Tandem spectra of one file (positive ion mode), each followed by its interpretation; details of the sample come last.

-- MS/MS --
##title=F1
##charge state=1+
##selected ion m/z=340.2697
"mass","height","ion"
"57.034","5","C3H5O+"
"59.050","100","C3H7O+"
"73.065","6","C4H9O+"
"90.977","7",""
"117.091","28","C6H13O2+"
"175.133","11","C9H19O3+ (loss of C7H19NO3)"
"323.243","8","C16H35O6+ (loss of NH3)"
Ion C16H38NO6+, likely [M+NH4]+ of C16H34O6; structure open. Class: Organooxygen compounds. Eluted at 3.3 min.
Candidates for C16H34O6 [M+NH4]+, with the chance of each: 10% COCC(C)OCC(C)OCC(C)OCC(C)OCC(C)O | 10% COC(C)COC(C)COC(C)COC(C)COC(C)CO | 80% other

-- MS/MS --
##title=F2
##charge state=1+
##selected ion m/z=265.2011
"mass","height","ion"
"59.050","100","C3H7O+"
"73.065","10","C4H9O+ (loss of C9H20O4)"
"101.060","7","C5H9O2+ (loss of C8H20O3)"
"115.076","5","C6H11O2+ (loss of C7H18O3)"
"117.091","15","C6H13O2+ (loss of C7H16O3)"
"128.954","12",""
"181.192","7",""
"201.213","6",""
Ion C13H29O5+, likely [M+H]+ of C13H28O5; structure open. Class: Organooxygen compounds. Eluted at 3.0 min.
Candidates for C13H28O5 [M+H]+, with the chance of each: 9% COCC(C)OCC(C)OCC(C)OCC(C)O | 8% 2-[2-[2-(2-methoxypropoxy)propoxy]propoxy]propan-1-ol, COC(C)COC(C)COC(C)COC(C)CO | 83% other

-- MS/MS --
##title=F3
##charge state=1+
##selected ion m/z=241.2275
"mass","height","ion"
"55.055","9","C4H7+ (loss of C10H22N2O)"
"61.040","13",""
"69.070","13","C5H9+ (loss of C9H20N2O)"
"71.086","7","C5H11+ (loss of C9H18N2O)"
"73.040","84","C2H5N2O+ (loss of C12H24)"
"74.893","6",""
"80.003","6",""
"81.034","11","C5H5O+ (loss of C9H24N2)"
"81.070","7","C6H9+ (loss of C8H20N2O)"
"83.086","19","C6H11+ (loss of C8H18N2O)"
"85.945","6",""
"95.086","7","C7H11+ (loss of C7H18N2O)"
"97.101","13","C7H13+ (loss of C7H16N2O)"
"100.112","21","C6H14N+ (loss of C8H15NO)"
"109.101","10","C8H13+ (loss of C6H16N2O)"
"113.060","11",""
"121.101","17","C9H13+ (loss of C5H16N2O)"
"126.128","8","C8H16N+ (loss of C6H13NO)"
"165.091","7",""
"223.169","11",""
"224.092","8",""
"241.227","100","C14H29N2O+ precursor"
Composition C14H29N2O+; not identified further. Eluted at 4.0 min.

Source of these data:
Instrument: Q Exactive
Sample: run type: blank; method: solvent blank
